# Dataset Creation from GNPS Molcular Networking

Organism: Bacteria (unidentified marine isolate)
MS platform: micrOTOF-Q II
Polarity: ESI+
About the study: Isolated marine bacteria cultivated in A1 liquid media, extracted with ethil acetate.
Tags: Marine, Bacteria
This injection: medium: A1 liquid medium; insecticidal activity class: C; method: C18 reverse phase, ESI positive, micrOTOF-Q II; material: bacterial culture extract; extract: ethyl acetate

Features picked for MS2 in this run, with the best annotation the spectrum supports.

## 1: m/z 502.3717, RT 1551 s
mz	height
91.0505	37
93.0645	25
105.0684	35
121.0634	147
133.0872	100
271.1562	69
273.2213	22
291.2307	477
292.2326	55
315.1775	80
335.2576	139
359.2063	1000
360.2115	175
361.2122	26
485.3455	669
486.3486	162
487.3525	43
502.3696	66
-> C27H52NO7+; most likely C27H48O7 as [M+NH4]+. No structure assigned.
Ranked candidates for C27H48O7 [M+NH4]+: CCCCCCC(C)(C)c1ccc(OCCOCCOCCOCCOCCOCCO)cc1 16%; CCCCCCCCCc1ccc(OCCOCCOCCOCCOCCOCCO)cc1 4%; other 80%
Annotated peaks: m/z 121.0634 C8H9O+; m/z 315.1775 C16H27O6+ loss of C11H25NO; m/z 359.2063 C18H31O7+ loss of C9H21N; m/z 485.3455 C27H49O7+ loss of NH3; m/z 502.3696 C27H52NO7+ precursor

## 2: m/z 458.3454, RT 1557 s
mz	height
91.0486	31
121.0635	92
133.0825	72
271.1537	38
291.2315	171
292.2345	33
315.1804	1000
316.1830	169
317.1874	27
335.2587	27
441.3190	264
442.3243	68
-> C25H48NO6+; most likely C25H44O6 as [M+NH4]+. No structure assigned.
Ranked candidates for C25H44O6 [M+NH4]+: CCCCCCC(C)(C)c1ccc(OCCOCCOCCOCCOCCO)cc1 26%; CCCCCCCCCc1ccc(OCCOCCOCCOCCOCCO)cc1 11%; CCCCCC(C)(CC)c1ccc(OCCOCCOCCOCCOCCO)cc1 4%; other 59%
Annotated peaks: m/z 121.0635 C8H9O+; m/z 315.1804 C16H27O6+ loss of C9H21N; m/z 441.3190 C25H45O6+ loss of NH3

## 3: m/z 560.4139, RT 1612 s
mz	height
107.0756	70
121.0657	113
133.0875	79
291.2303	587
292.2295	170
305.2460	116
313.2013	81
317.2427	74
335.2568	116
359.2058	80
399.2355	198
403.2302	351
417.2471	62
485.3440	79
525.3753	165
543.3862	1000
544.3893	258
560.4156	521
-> C30H58NO8+; most likely C30H54O8 as [M+NH4]+. No structure assigned.
Annotated peaks: m/z 121.0657 C8H9O+; m/z 291.2303 C19H31O2+; m/z 305.2460 C20H33O2+; m/z 313.2013 C17H29O5+; m/z 359.2058 C18H31O7+; m/z 403.2302 C20H35O8+ loss of C10H23N; m/z 417.2471 C21H37O8+ loss of C9H21N; m/z 485.3440 C27H49O7+ loss of C3H9NO; m/z 525.3753 C30H53O7+ loss of H2O + NH3; m/z 543.3862 C30H55O8+ loss of NH3; m/z 560.4156 C30H58NO8+ precursor

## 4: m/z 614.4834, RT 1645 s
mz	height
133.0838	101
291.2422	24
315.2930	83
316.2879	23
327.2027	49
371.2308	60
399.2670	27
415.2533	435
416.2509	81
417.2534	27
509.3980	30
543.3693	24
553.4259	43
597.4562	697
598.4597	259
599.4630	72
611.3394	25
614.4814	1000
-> C31H68NO10+; most likely C31H64O10 as [M+NH4]+. No structure assigned.
Ranked candidates for C31H64O10 [M+NH4]+: CCCCCCCCCCCCCOCCOCCOCCOCCOCCOCCOCCOCCOCCO 30%; CC(C)CCCCCCCCCCOCCOCCOCCOCCOCCOCCOCCOCCOCCO 7%; CCCCCCCCCCC(C)COCCOCCOCCOCCOCCOCCOCCOCCOCCO 5%; other 58%
Annotated peaks: m/z 133.0838 C6H13O3+; m/z 415.2533 C18H39O10+ loss of C13H29N; m/z 416.2509 C17H38NO10+ loss of C14H30; m/z 509.3980 C27H57O8+ loss of C4H11NO2; m/z 553.4259 C29H61O9+ loss of C2H7NO; m/z 597.4562 C31H65O10+ loss of NH3; m/z 614.4814 C31H68NO10+ precursor

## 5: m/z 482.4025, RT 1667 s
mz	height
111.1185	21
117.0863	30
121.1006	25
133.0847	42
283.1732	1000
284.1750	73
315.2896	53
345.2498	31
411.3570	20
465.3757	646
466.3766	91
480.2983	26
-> C25H56NO7+; most likely C25H52O7 as [M+NH4]+. No structure assigned.
Ranked candidates for C25H52O7 [M+NH4]+: CCCCCCCCCCCCCOCCOCCOCCOCCOCCOCCO 30%; CCCCCCCCCCCC(C)OCCOCCOCCOCCOCCOCCO (in silico) 6%; CCCCCCC(CCCCC)COCCOCCOCCOCCOCCOCCO 3%; other 61%
Annotated peaks: m/z 283.1732 C12H27O7+ loss of C13H29N; m/z 465.3757 C25H53O7+ loss of NH3

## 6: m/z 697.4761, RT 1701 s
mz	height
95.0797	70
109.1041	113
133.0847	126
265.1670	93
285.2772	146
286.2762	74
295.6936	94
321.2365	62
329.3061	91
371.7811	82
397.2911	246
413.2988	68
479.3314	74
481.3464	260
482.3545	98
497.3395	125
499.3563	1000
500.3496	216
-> No confident match or formula.

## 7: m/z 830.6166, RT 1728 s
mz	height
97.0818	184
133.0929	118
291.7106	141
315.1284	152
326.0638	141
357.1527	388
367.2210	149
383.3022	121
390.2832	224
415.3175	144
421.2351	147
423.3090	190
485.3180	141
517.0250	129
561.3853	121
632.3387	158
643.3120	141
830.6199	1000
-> Unknown.

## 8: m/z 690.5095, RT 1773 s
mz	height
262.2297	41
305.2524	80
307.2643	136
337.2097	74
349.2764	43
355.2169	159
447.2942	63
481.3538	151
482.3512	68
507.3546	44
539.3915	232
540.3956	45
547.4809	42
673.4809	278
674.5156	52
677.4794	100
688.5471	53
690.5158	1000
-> No confident match or formula.
